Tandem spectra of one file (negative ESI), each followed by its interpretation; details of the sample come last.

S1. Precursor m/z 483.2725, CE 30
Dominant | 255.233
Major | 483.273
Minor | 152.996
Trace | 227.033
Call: Lipid: LPG 16:0 (C22H45O9P, [M-H]-). Retention time: 5.7 min.
Annotated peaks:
  152.996: C3H6O5P-
  227.033: C6H12O7P-
  255.233: C16H31O2-
  483.273: C22H44O9P- precursor

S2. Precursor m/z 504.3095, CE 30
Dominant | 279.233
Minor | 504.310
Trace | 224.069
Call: Ion C25H47NO7P-, likely [M-H]- of C25H48NO7P; structure open. Likely class: Glycerophospholipids. Retention time: 5.6 min.
Possible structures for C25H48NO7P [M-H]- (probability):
  CCCCCC=CCC=CCCCCCCCC(=O)OCC(O)COP(=O)(O)OCCN(C)C (in silico) (0.13)
  CCCCCC=CCC=CCCCCCCCC(=O)OC(CO)COP(=O)(O)OCCN(C)C (0.13)
  other (0.74)
Annotated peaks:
  224.069: C7H15NO5P-
  279.233: C18H31O2-
  504.310: C25H47NO7P- precursor

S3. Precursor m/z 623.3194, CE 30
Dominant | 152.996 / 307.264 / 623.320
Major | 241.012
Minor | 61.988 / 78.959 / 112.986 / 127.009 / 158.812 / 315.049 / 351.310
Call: Lipid: LPI 20:2 (C29H53O12P, [M-H]-). Retention time: 5.7 min.
Annotated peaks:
  78.959: O3P-
  152.996: C3H6O5P-
  241.012: C6H10O8P-
  307.264: C20H35O2-
  315.049: C9H16O10P-
  623.320: C29H52O12P- precursor

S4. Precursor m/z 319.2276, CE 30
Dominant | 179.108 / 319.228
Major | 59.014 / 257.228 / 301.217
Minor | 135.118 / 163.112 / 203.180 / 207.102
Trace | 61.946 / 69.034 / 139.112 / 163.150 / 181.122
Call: [M-H]- of FA 20:4;O, C20H32O3; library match, given at the level the spectrum supports. Compound class: fatty acid. Retention time: 5.7 min.
Annotated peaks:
  59.014: C2H3O2-
  135.118: C10H15- (loss of C10H16O3)
  139.112: C9H15O- (loss of C11H16O2)
  163.112: C11H15O- (loss of C9H16O2)
  179.108: C11H15O2- (loss of C9H16O)
  203.180: C15H23- (loss of C5H8O3)
  257.228: C19H29- (loss of CH2O3)
  301.217: C20H29O2- (loss of H2O)
  319.228: C20H31O3- precursor

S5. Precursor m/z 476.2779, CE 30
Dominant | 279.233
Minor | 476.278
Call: Lipid: LPE 18:2 (C23H44NO7P, [M-H]-). Retention time: 5.6 min.
Annotated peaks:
  279.233: C18H31O2- (loss of C5H12NO5P)
  476.278: C23H43NO7P- precursor

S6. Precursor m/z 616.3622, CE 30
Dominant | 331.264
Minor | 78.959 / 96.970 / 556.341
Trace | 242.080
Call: lysophosphatidylcholine; LPC 22:4; C30H54NO7P; [M+HCOO]-. Retention time: 5.9 min.
Annotated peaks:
  78.959: O3P-
  96.970: H2O4P-
  242.080: C7H17NO6P-
  331.264: C22H35O2-
  556.341: C29H51NO7P- (loss of C2H4O2)

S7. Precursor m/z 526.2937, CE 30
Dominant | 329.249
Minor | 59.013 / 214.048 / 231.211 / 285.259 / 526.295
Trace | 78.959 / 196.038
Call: Fragments are those of a lysophosphatidylethanolamine. Mass fits LPE 22:5, C27H46NO7P, as [M-H]-. Retention time: 5.8 min.
Annotated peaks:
  59.013: C2H3O2-
  78.959: O3P-
  196.038: C5H11NO5P-
  214.048: C5H13NO6P-
  231.211: C17H27-
  285.259: C21H33-
  329.249: C22H33O2- (loss of C5H12NO5P)
  526.295: C27H45NO7P- precursor

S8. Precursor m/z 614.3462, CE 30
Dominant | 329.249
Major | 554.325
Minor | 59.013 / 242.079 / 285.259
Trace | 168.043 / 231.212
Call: Fragments are those of a lysophosphatidylcholine. Mass fits LPC 22:5, C30H52NO7P, as [M+HCOO]-. The chain is known only by its carbons and double bonds. Retention time: 5.7 min.
Annotated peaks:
  59.013: C2H3O2-
  168.043: C4H11NO4P-
  231.212: C17H27-
  242.079: C7H17NO6P-
  285.259: C21H33-
  329.249: C22H33O2-
  554.325: C29H49NO7P- (loss of C2H4O2)

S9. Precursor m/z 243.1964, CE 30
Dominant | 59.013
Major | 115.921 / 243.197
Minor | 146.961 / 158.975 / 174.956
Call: Ion C14H27O3-, likely [M-H]- of C14H28O3; structure open. Retention time: 5.8 min.
Possible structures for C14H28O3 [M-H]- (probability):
  hydroxytetradecanoate, CCCCCCCCCCCC(O)CC(=O)O (0.41)
  other (0.59)
Annotated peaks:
  59.013: C2H3O2- (loss of C12H24O)
  243.197: C14H27O3- precursor

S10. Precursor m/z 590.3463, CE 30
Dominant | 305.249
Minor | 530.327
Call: [M+HCOO]- of LPC 20:3, C28H52NO7P. Retention time: 5.6 min.
Annotated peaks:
  305.249: C20H33O2-

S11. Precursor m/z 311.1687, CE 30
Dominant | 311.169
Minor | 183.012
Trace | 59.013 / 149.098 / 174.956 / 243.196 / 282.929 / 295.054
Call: Tentative composition C17H27O3S-. Retention time: 5.9 min.
Possible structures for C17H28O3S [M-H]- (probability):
  4-undecylbenzenesulfonic acid, CCCCCCCCCCCc1ccc(S(=O)(=O)O)cc1 (0.09)
  C11-LAS, CCCCCCC(CCCC)c1ccc(S(=O)(=O)O)cc1 (0.04)
  4-undecan-3-ylbenzenesulfonic acid, CCCCCCCCC(CC)c1ccc(S(=O)(=O)O)cc1 (0.03)
  other (0.84)
Annotated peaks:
  59.013: C2H3O2-
  149.098: C10H13O- (loss of C7H14O2S)
  183.012: C8H7O3S- (loss of C9H20)
  311.169: C17H27O3S- precursor

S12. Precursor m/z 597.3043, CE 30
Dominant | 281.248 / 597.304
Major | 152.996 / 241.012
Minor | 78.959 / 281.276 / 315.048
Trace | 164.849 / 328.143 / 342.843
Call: Level 3: LPI 18:1 | C27H51O12P | [M-H]-. Retention time: 5.8 min.
Annotated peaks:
  78.959: O3P-
  152.996: C3H6O5P-
  241.012: C6H10O8P-
  281.248: C18H33O2-
  315.048: C9H16O10P-
  597.304: C27H50O12P- precursor

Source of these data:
Instrument: Thermo Q Exactive Orbitrap
Study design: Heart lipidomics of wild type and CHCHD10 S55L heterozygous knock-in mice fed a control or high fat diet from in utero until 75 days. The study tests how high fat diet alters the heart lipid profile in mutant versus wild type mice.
Method: negative mode
Run type: pooled QC
Run details: genotype: CHCHD10 S55L Het; sample source: Heart; chromatography: Reversed phase; Imtakt Cadenza CD-C18 (150 x 2.1mm, 3um)
Dataset: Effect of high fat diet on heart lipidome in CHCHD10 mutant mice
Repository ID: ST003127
